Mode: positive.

{"spectrum": "F1", "charge": "1+", "prec_mz": 157.1336, "mz": [58.066, 70.065, 72.081, 84.081, 86.060, 95.060, 98.096, 109.076, 110.071, 111.074, 139.086, 157.134], "rel": [68, 5, 22, 34, 7, 18, 9, 10, 44, 4, 18, 100], "ann": ["C3H8N+ loss of C5H9NO", "C4H8N+ loss of C4H9NO", "C4H10N+ loss of C4H7NO", "C5H10N+ loss of C3H7NO", "C4H8NO+ loss of C4H9N", "C5H7N2+ loss of C3H10O", "C6H12N+ loss of C2H5NO", "C6H9N2+ loss of C2H8O", "", "", "", "C8H17N2O+ (precursor)"]}
Call: Composition C8H17N2O+; not identified further. Retention time: 0.3 min.

{"spectrum": "F2", "charge": "1+", "prec_mz": 310.1123, "mz": [60.045, 84.044, 103.039, 112.039, 121.028, 126.055, 130.050, 136.076, 147.044, 147.076, 150.055, 151.039, 154.050, 167.034, 172.060, 179.034, 196.060, 197.044, 214.071, 232.081, 274.092, 292.102], "rel": [13, 19, 10, 12, 49, 8, 56, 100, 8, 71, 8, 12, 8, 37, 11, 14, 10, 27, 10, 10, 38, 9], "ann": ["C2H6NO+", "C4H6NO+", "C4H7O3+", "C5H6NO2+ loss of C6H14O7", "C7H5O2+ loss of C4H15NO7", "C6H8NO2+ loss of C5H12O7", "C5H8NO3+ loss of C6H12O6", "C8H10NO+ loss of C3H10O8", "C9H7O2+ loss of C2H13NO7", "", "C8H8NO2+ loss of C3H12O7", "C8H7O3+ loss of C3H13NO6", "C7H8NO3+ loss of C4H12O6", "C8H7O4+ loss of C3H13NO5", "C7H10NO4+ loss of C4H10O5", "C9H7O4+ loss of C2H13NO5", "C9H10NO4+ loss of C2H10O5", "C9H9O5+ loss of C2H11NO4", "C9H12NO5+ loss of C2H8O4", "C9H14NO6+ loss of C2H6O3", "C11H16NO7+ loss of 2 H2O", "C11H18NO8+ loss of H2O"]}
Call: Likely formula C11H19NO9 ([M+H]+, ion C11H20NO9+). Retention time: 0.3 min.
Chance of each structure for C11H19NO9 [M+H]+: N-acetylneuraminate, CC(=O)NC1C(O)CC(O)(C(=O)O)OC1C(O)C(O)CO: 0.22 | Aceneuramic acid, CC(=O)NC(C(O)CC(=O)C(=O)O)C(O)C(O)C(O)CO: 0.15 | CC(=O)NC(C(O)C(O)CO)C1OC(O)(C(=O)O)CC1O: 0.07 | CC(=O)NC1C(O)CC(O)(C(=O)O)OC(C(O)CO)C1O: 0.06 | 3-acetamido-4,6,7,8,9-pentahydroxy-2-oxononanoic acid, CC(=O)NC(C(=O)C(=O)O)C(O)CC(O)C(O)C(O)CO: 0.04 | something else: 0.46

{"spectrum": "F3", "charge": "1+", "prec_mz": 292.1020, "mz": [60.045, 70.065, 84.044, 103.039, 112.039, 121.028, 123.044, 126.055, 150.055, 151.039, 166.050, 167.034, 172.060, 178.050, 179.034, 196.060, 197.044, 214.071, 232.081, 268.891, 274.092, 292.100], "rel": [25, 56, 30, 14, 11, 100, 15, 11, 15, 25, 12, 53, 12, 11, 22, 16, 42, 17, 15, 40, 41, 11], "ann": ["C2H6NO+", "C4H8N+", "C4H6NO+", "C4H7O3+ loss of C7H11NO5", "C5H6NO2+ loss of C6H12O6", "C7H5O2+ loss of C4H13NO6", "C7H7O2+ loss of C4H11NO6", "C6H8NO2+ loss of C5H10O6", "C8H8NO2+ loss of C3H10O6", "C8H7O3+ loss of C3H11NO5", "C8H8NO3+ loss of C3H10O5", "C8H7O4+ loss of C3H11NO4", "C7H10NO4+ loss of C4H8O4", "C9H8NO3+ loss of C2H10O5", "C9H7O4+ loss of C2H11NO4", "C9H10NO4+ loss of C2H8O4", "C9H9O5+ loss of C2H9NO3", "C9H12NO5+ loss of C2H6O3", "C9H14NO6+ loss of C2H4O2", "", "C11H16NO7+ loss of H2O", "C11H18NO8+ (precursor)"]}
Call: Composition C11H18NO8+; not identified further. Retention time: 0.3 min.

{"spectrum": "F4", "charge": "1+", "prec_mz": 526.2616, "mz": [70.065, 115.087, 127.086, 129.102, 147.076, 155.081, 198.124, 226.119, 244.129, 252.134, 257.124, 269.161, 341.182, 355.161, 372.188, 380.193, 526.259], "rel": [96, 8, 100, 5, 8, 66, 4, 20, 13, 9, 5, 7, 12, 5, 19, 12, 14], "ann": ["C4H8N+", "C5H11N2O+", "C6H11N2O+", "C6H13N2O+", "C5H11N2O3+", "C7H11N2O2+", "C9H16N3O2+", "C10H16N3O3+", "", "C12H18N3O3+", "", "", "C15H25N4O5+ loss of C7H11N3O3", "C15H23N4O6+ loss of C7H13N3O2", "C15H26N5O6+ loss of C7H10N2O2", "C17H26N5O5+ loss of C5H10N2O3", "C22H36N7O8+ (precursor)"]}
Call: Likely formula C22H35N7O8 ([M+H]+, ion C22H36N7O8+). Class: Polypeptides. Retention time: 0.4 min.
Chance of each structure for C22H35N7O8 [M+H]+: NCC(=O)N1CCCC1C(=O)N1CCCC1C(=O)NC(CCC(N)=O)C(=O)NC(CCC(N)=O)C(=O)O (in silico): 0.22 | something else: 0.78

{"spectrum": "F5", "charge": "1+", "prec_mz": 158.0270, "mz": [55.935, 70.065, 73.011, 87.026, 90.948, 97.007, 106.992, 111.044, 113.005, 115.021, 116.016, 125.002, 125.961, 128.951, 135.945, 141.000, 146.961, 153.956, 158.027], "rel": [19, 4, 21, 15, 4, 13, 12, 5, 6, 100, 7, 36, 6, 22, 11, 26, 18, 10, 52], "ann": ["", "C4H8N+ loss of C2O2S", "C3H5S+ loss of C3H3NO2", "C4H7S+ loss of C2HNO2", "", "", "", "C6H7O2+ loss of HNS", "C5H5OS+ loss of CH3NO", "C5H7OS+ loss of HNCO", "C4H6NOS+ loss of C2H2O", "", "", "", "", "C6H5O2S+ loss of NH3", "", "", "C6H8NO2S+ (precursor)"]}
Call: Composition C6H8NO2S+; not identified further. Retention time: 0.5 min.

{"spectrum": "F6", "charge": "1+", "prec_mz": 637.2900, "mz": [70.065, 115.087, 183.076, 195.113, 212.139, 226.119, 238.119, 266.113, 323.171, 335.172, 355.160, 363.167, 372.190, 380.194, 469.239, 491.223], "rel": [100, 6, 6, 5, 6, 13, 5, 30, 14, 6, 7, 5, 8, 8, 13, 7], "ann": ["C4H8N+", "C5H11N2O+", "C8H11N2O3+", "C10H15N2O2+", "C10H18N3O2+", "C10H16N3O3+", "C11H16N3O3+", "", "", "", "", "", "", "", "", ""]}
Call: Likely formula C27H40N8O10 ([M+H]+, ion C27H41N8O10+). Class: Polypeptides. Retention time: 0.6 min.
Chance of each structure for C27H40N8O10 [M+H]+: NC(=O)CCC(NC(=O)C(CCC(N)=O)NC(=O)C1CCCN1C(=O)C1CCCN1C(=O)CNC(=O)C1CCC(=O)N1)C(=O)O (in silico): 0.16 | something else: 0.84

{"spectrum": "F7", "charge": "1+", "prec_mz": 152.1279, "mz": [70.942, 73.065, 89.060, 111.044, 111.968, 117.091, 125.060, 129.979, 135.101], "rel": [4, 100, 29, 7, 8, 4, 6, 5, 23], "ann": ["", "C4H9O+ loss of C2H9NO2", "C4H9O2+ loss of C2H9NO", "", "", "C6H13O2+ loss of H2O + NH3", "", "", "C6H15O3+ loss of NH3"]}
Call: Likely formula C6H14O3 ([M+NH4]+, ion C6H18NO3+). Retention time: 0.7 min.
Chance of each structure for C6H14O3 [M+NH4]+: 2-(2-Ethoxyethoxy)ethanol, CCOCCOCCO: 0.32 | something else: 0.68

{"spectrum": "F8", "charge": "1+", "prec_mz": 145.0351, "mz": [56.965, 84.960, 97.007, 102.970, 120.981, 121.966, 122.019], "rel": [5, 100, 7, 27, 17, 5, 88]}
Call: Unassigned. Retention time: 1.4 min.

{"spectrum": "F9", "charge": "1+", "prec_mz": 568.3093, "mz": [70.065, 86.096, 126.055, 127.087, 140.082, 155.081, 168.077, 183.149, 211.144, 220.107, 266.113, 283.138, 286.176, 335.170, 363.167, 383.229, 448.255, 476.247, 550.299], "rel": [100, 11, 5, 10, 4, 5, 14, 17, 11, 10, 36, 14, 17, 13, 11, 52, 8, 4, 8], "ann": ["C4H8N+", "C5H12N+", "C6H8NO2+", "C6H11N2O+", "C6H10N3O+", "C7H11N2O2+", "C7H10N3O2+", "C10H19N2O+", "C11H19N2O2+", "C11H14N3O2+", "C12H16N3O4+", "", "", "", "C17H23N4O5+", "C18H31N4O5+ loss of C7H11N3O3", "C22H34N5O5+ loss of C3H8N2O3", "C18H34N7O8+ loss of C7H8", "C25H40N7O7+ loss of H2O"]}
Call: Likely formula C25H41N7O8 ([M+H]+, ion C25H42N7O8+). Class: Polypeptides. Retention time: 2.1 min.

{"spectrum": "F10", "charge": "1+", "prec_mz": 457.1811, "mz": [70.065, 96.044, 98.060, 120.081, 121.065, 126.055, 127.086, 144.066, 154.086, 162.067, 180.102, 198.076, 200.070, 235.108, 258.112, 260.091, 295.129, 313.118, 355.126, 373.139, 403.149, 421.161], "rel": [69, 51, 6, 33, 6, 19, 6, 13, 19, 12, 29, 15, 42, 16, 22, 18, 13, 17, 21, 100, 16, 24], "ann": ["C4H8N+", "C5H6NO+", "C5H8NO+", "C8H10N+", "C8H9O+", "C6H8NO2+", "C6H11N2O+", "C6H10NO3+", "C8H12NO2+", "C10H10O2+•", "C10H14NO2+", "C9H12NO4+", "C12H10NO2+", "C12H15N2O3+", "C15H16NO3+ loss of C5H13NO7", "C14H14NO4+ loss of C6H15NO6", "C14H19N2O5+ loss of C6H10O5", "C17H17N2O4+ loss of C3H12O6", "C16H21NO8+•", "C19H21N2O6+ loss of CH8O4", "C20H23N2O7+ loss of 3 H2O", "C20H25N2O8+ loss of 2 H2O"]}
Call: Likely formula C20H28N2O10 ([M+H]+, ion C20H29N2O10+). Retention time: 2.2 min.
Chance of each structure for C20H28N2O10 [M+H]+: COC(=O)C(Cc1ccccc1)NC(=O)C(CC(=O)O)NCC(=O)C(O)C(O)C(O)CO (in silico): 0.17 | COC(=O)C(Cc1ccccc1)NC(=O)C(N)CC(=O)OC(C=O)C(O)C(O)C(O)CO: 0.05 | COC(=O)C(Cc1ccccc1)NC(=O)C(N)CC(=O)OCC(=O)C(O)C(O)C(O)CO: 0.03 | something else: 0.75

{"spectrum": "F11", "charge": "1+", "prec_mz": 235.1075, "mz": [88.039, 91.054, 120.081, 130.065, 144.081, 172.076, 175.087, 179.106, 190.086, 218.082, 235.108], "rel": [5, 48, 100, 37, 7, 16, 63, 5, 15, 5, 15], "ann": ["C3H6NO2+ loss of C9H9NO", "C7H7+ loss of C5H8N2O3", "C8H10N+ loss of C4H5NO3", "C9H8N+ loss of C3H7NO3", "C10H10N+ loss of C2H5NO3", "C11H10NO+ loss of CH5NO2", "C10H11N2O+ loss of C2H4O2", "C11H15O2+ loss of CN2O", "C11H12NO2+ loss of CH3NO", "C12H12NO3+ loss of NH3", "C12H15N2O3+ (precursor)"]}
Call: Composition C12H15N2O3+; not identified further. Class: Carboxylic acids and derivatives. Retention time: 2.3 min.

{"spectrum": "F12", "charge": "1+", "prec_mz": 256.1807, "mz": [81.070, 84.960, 94.065, 102.091, 106.065, 108.081, 111.080, 120.081, 122.096, 123.117, 140.068, 154.086, 175.123, 176.938, 177.139, 193.138, 194.949, 202.108, 218.796, 232.929, 250.938, 256.181], "rel": [2, 2, 9, 8, 15, 3, 2, 27, 24, 4, 2, 2, 2, 3, 3, 3, 2, 2, 2, 6, 4, 100], "ann": ["C6H9+ loss of C10H13N3", "", "C6H8N+ loss of C10H14N2", "", "C7H8N+ loss of C9H14N2", "C7H10N+ loss of C9H12N2", "", "C8H10N+ loss of C8H12N2", "C8H12N+ loss of C8H10N2", "C9H15+ loss of C7H7N3", "", "", "C11H15N2+ loss of C5H7N", "", "C11H17N2+ loss of C5H5N", "", "", "", "", "", "", "C16H22N3+ (precursor)"]}
Call: Composition C16H22N3+; not identified further. Retention time: 2.5 min.

{"spectrum": "F13", "charge": "1+", "prec_mz": 231.1228, "mz": [55.055, 57.034, 61.044, 69.070, 70.065, 83.086, 84.081, 84.960, 97.065, 111.080, 114.091, 129.091, 139.077, 157.086, 167.106, 175.097, 184.961, 208.956, 213.112, 231.122], "rel": [12, 9, 5, 11, 6, 100, 5, 7, 6, 60, 6, 8, 6, 27, 10, 80, 7, 7, 52, 41], "ann": ["C4H7+ loss of C7H12O5", "C3H5O+ loss of C8H14O4", "", "C5H9+ loss of C6H10O5", "", "C6H11+ loss of C5H8O5", "", "", "C6H9O+ loss of C5H10O4", "C7H11O+ loss of C4H8O4", "", "C7H13O2+ loss of C4H6O3", "", "C8H13O3+ loss of C3H6O2", "C10H15O2+ loss of CH2O2 + H2O", "C8H15O4+ loss of C3H4O", "", "", "C11H17O4+ loss of H2O", "C11H19O5+ (precursor)"]}
Call: Likely formula C11H18O5 ([M+H]+, ion C11H19O5+). Retention time: 2.7 min.
Chance of each structure for C11H18O5 [M+H]+: 8-(oxiran-2-ylmethoxy)-8-oxooctanoic acid, O=C(O)CCCCCCC(=O)OCC1CO1: 0.29 | something else: 0.71

{"spectrum": "F14", "charge": "1+", "prec_mz": 779.4300, "mz": [70.065, 84.045, 101.071, 132.102, 169.134, 181.097, 197.129, 199.108, 209.091, 227.103, 229.155, 244.130, 327.165, 339.205, 355.161, 356.163, 551.284, 583.311], "rel": [100, 14, 26, 7, 18, 5, 5, 25, 5, 47, 28, 15, 6, 12, 78, 5, 7, 15], "ann": ["C4H8N+", "C4H6NO+", "C4H9N2O+", "C6H14NO2+", "C9H17N2O+", "C9H13N2O2+", "C10H17N2O2+", "C9H15N2O3+", "C10H13N2O3+", "", "C11H21N2O3+", "", "", "", "", "", "", ""]}
Call: Likely formula C36H58N8O11 ([M+H]+, ion C36H59N8O11+). Retention time: 2.7 min.

{"spectrum": "F15", "charge": "1+", "prec_mz": 306.2270, "mz": [58.065, 67.067, 70.066, 88.076, 114.091, 132.102, 153.080, 288.218, 306.227], "rel": [3, 2, 2, 40, 8, 23, 2, 3, 100], "ann": ["C3H8N+", "", "C4H8N+", "C4H10NO+", "C6H12NO+ loss of C9H20O4", "C6H14NO2+ loss of C9H18O3", "", "C15H30NO4+ loss of H2O", "C15H32NO5+ (precursor)"]}
Call: Tentative composition C15H32NO5+. This ion alone may not settle the call. Retention time: 3.0 min.

{"spectrum": "F16", "charge": "1+", "prec_mz": 309.2261, "mz": [57.034, 59.050, 81.070, 91.925, 117.091, 189.782], "rel": [6, 100, 5, 6, 20, 5], "ann": ["C3H5O+", "C3H7O+", "C6H9+", "", "C6H13O2+ loss of C9H20O4", ""]}
Call: Likely formula C15H32O6 ([M+H]+, ion C15H33O6+). Class: Organooxygen compounds. Retention time: 3.4 min.
Chance of each structure for C15H32O6 [M+H]+: PPG (5), CC(O)COC(C)COC(C)COC(C)COC(C)CO: 0.28 | CC(O)COCC(C)OC(C)COCC(C)OC(C)CO: 0.08 | CC(O)COC(C)COCC(C)OCC(C)OCC(C)O: 0.04 | OCCCOCCCOCCCOCCCOCCCO: 0.03 | something else: 0.57

{"spectrum": "F17", "charge": "1+", "prec_mz": 341.1571, "mz": [55.055, 60.024, 81.031, 81.070, 83.049, 93.070, 121.101, 133.158, 141.091, 143.070, 154.087, 163.073, 165.827, 173.130, 181.187, 201.926, 221.115, 223.094, 259.083, 281.135, 341.157], "rel": [2, 1, 2, 11, 2, 11, 19, 2, 2, 11, 1, 1, 1, 2, 1, 2, 6, 2, 2, 24, 100], "ann": ["C4H7+", "", "C3H6NaO+", "C6H9+", "C5H7O+", "C7H9+", "C9H13+", "", "C8H13O2+", "C7H11O3+ loss of C8H15NaO4", "", "C8H12NaO2+ loss of C7H14O5", "", "", "", "", "C11H18NaO3+ loss of C4H8O4", "C10H16NaO4+ loss of C5H10O3", "", "C13H22NaO5+ loss of C2H4O2", "C15H26NaO7+ (precursor)"]}
Call: Likely formula C15H26O7 ([M+Na]+, ion C15H26NaO7+). Retention time: 3.7 min.

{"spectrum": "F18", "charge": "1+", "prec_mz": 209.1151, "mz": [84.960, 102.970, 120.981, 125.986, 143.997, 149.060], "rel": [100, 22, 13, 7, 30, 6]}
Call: Unassigned. Retention time: 3.7 min.

{"spectrum": "F19", "charge": "1+", "prec_mz": 416.3158, "mz": [51.920, 60.998, 83.049, 91.054, 97.065, 117.070, 119.086, 133.101, 416.315], "rel": [3, 4, 4, 3, 19, 3, 4, 5, 100], "ann": ["", "", "C5H7O+", "C7H7+", "C6H9O+", "C9H9+", "C9H11+", "C10H13+", "C26H42NO3+ (precursor)"]}
Call: Composition C26H42NO3+; not identified further. Retention time: 3.7 min.

{"spectrum": "F20", "charge": "1+", "prec_mz": 466.2648, "mz": [81.070, 83.049, 93.070, 95.085, 105.070, 107.086, 111.080, 119.085, 131.086, 133.101, 145.101, 147.117, 173.132, 191.143, 192.145], "rel": [13, 26, 7, 7, 12, 7, 6, 5, 18, 14, 7, 27, 7, 100, 5], "ann": ["C6H9+", "C5H7O+", "C7H9+", "C7H11+", "C8H9+", "C8H11+", "C7H11O+", "C9H11+", "C10H11+", "C10H13+", "C11H13+", "C11H15+", "C13H17+", "C13H19O+", ""]}
Call: Likely formula C21H36O10 ([M+NH4]+, ion C21H40NO10+). Retention time: 3.8 min.

{"spectrum": "F21", "charge": "1+", "prec_mz": 277.1275, "mz": [105.018, 129.018, 133.049, 157.050], "rel": [8, 11, 21, 100], "ann": ["C3H5O4+ loss of C9H16O3", "C5H5O4+ loss of C7H16O3", "C5H9O4+ loss of C7H12O3", "C7H9O4+ loss of C5H12O3"]}
Call: Neutral formula C12H20O7 ([M+H]+); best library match Triethyl citrate, SMILES CCOC(=O)CC(O)(CC(=O)OCC)C(=O)OCC. Belongs to Organic acids and derivatives / Carboxylic acids and derivatives. Retention time: 3.9 min.

{"spectrum": "F22", "charge": "1+", "prec_mz": 294.1540, "mz": [129.018, 133.049, 157.050, 203.091], "rel": [6, 10, 100, 17], "ann": ["C5H5O4+ loss of C7H19NO3", "C5H9O4+ loss of C7H15NO3", "C7H9O4+ loss of C5H15NO3", "C9H15O5+ loss of C3H9NO2"]}
Call: Triethyl citrate, C12H20O7, [M+NH4]+, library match (level 2). SMILES CCOC(=O)CC(O)(CC(=O)OCC)C(=O)OCC. Compound class: Carboxylic acids and derivatives. Retention time: 3.9 min.

{"spectrum": "F23", "charge": "1+", "prec_mz": 216.1960, "mz": [55.055, 57.070, 69.070, 71.049, 71.086, 81.070, 83.086, 93.070, 95.086, 97.065, 97.101, 107.085, 111.080, 121.101, 123.117, 125.096, 135.117, 139.112, 151.979, 163.148, 181.159, 198.186], "rel": [36, 11, 38, 9, 10, 44, 71, 23, 28, 20, 57, 36, 17, 28, 17, 18, 10, 7, 7, 100, 53, 11], "ann": ["C4H7+ loss of C8H19NO2", "C4H9+ loss of C8H17NO2", "C5H9+ loss of C7H17NO2", "C4H7O+ loss of C8H19NO", "C5H11+ loss of C7H15NO2", "C6H9+ loss of C6H17NO2", "C6H11+ loss of C6H15NO2", "C7H9+ loss of C5H17NO2", "C7H11+ loss of C5H15NO2", "C6H9O+ loss of C6H17NO", "C7H13+ loss of C5H13NO2", "C8H11+ loss of C4H15NO2", "C7H11O+ loss of C5H15NO", "C9H13+ loss of C3H13NO2", "C9H15+ loss of C3H11NO2", "", "C10H15+ loss of C2H11NO2", "C9H15O+ loss of C3H11NO", "", "C12H19+ loss of 2 H2O + NH3", "C12H21O+ loss of H2O + NH3", "C12H24NO+ loss of H2O"]}
Call: Composition C12H26NO2+; not identified further. Class: Fatty Acyls. Retention time: 4.1 min.

{"spectrum": "F24", "charge": "1+", "prec_mz": 427.1935, "mz": [55.055, 79.054, 81.031, 81.070, 83.049, 91.054, 93.070, 105.070, 107.086, 109.065, 111.080, 119.086, 143.070, 147.117, 165.127, 169.086, 225.074, 247.129, 249.110, 307.151, 367.173, 427.194], "rel": [2, 17, 2, 5, 2, 4, 4, 10, 14, 13, 10, 3, 5, 16, 2, 2, 6, 2, 4, 16, 32, 100], "ann": ["C4H7+", "C6H7+", "C3H6NaO+", "C6H9+", "C5H7O+", "C7H7+", "C7H9+", "C8H9+", "C8H11+", "C7H9O+", "C7H11O+", "C9H11+", "C7H11O3+", "C11H15+", "C11H17O+", "C9H13O3+", "C9H14NaO5+", "C13H20NaO3+ loss of C6H12O6", "C12H18NaO4+ loss of C7H14O5", "C15H24NaO5+ loss of C4H8O4", "C17H28NaO7+ loss of C2H4O2", "C19H32NaO9+ (precursor)"]}
Call: Likely formula C19H32O9 ([M+Na]+, ion C19H32NaO9+). Class: Carboxylic acids and derivatives. Retention time: 4.1 min.

{"spectrum": "F25", "charge": "1+", "prec_mz": 317.2104, "mz": [59.050, 81.034, 85.028, 109.028, 141.054, 157.065, 157.102, 203.107, 204.110, 215.107, 317.209], "rel": [4, 4, 13, 7, 5, 5, 5, 100, 13, 4, 43], "ann": ["C3H7O+", "C5H5O+", "C4H5O2+", "C6H5O2+", "C7H9O3+ loss of C13H20", "C11H9O+ loss of C9H20O2", "C12H13+ loss of C8H16O3", "C13H15O2+ loss of C7H14O", "", "C14H15O2+ loss of C6H14O", "C20H29O3+ (precursor)"]}
Call: Likely formula C20H28O3 ([M+H]+, ion C20H29O3+). Retention time: 4.6 min.
Chance of each structure for C20H28O3 [M+H]+: CC(C)(O)c1ccc2c(c1)CCC1C(C)(C(=O)O)CCCC21C: 0.09 | 15,18-Dihydroxyabieta-8,11,13-trien-7-one, CC(C)(O)c1ccc2c(c1)C(=O)CC1C(C)(CO)CCCC21C: 0.09 | something else: 0.82

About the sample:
Organism or sample type: Homo sapiens
Mass spectrometer: Q Exactive
Preparation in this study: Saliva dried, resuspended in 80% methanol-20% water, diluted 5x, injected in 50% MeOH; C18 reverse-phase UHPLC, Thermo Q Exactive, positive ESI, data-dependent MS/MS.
Run details: extract: 80% methanol; material: saliva; time: 16:00 h
Project: SEED - Saliva Dataset
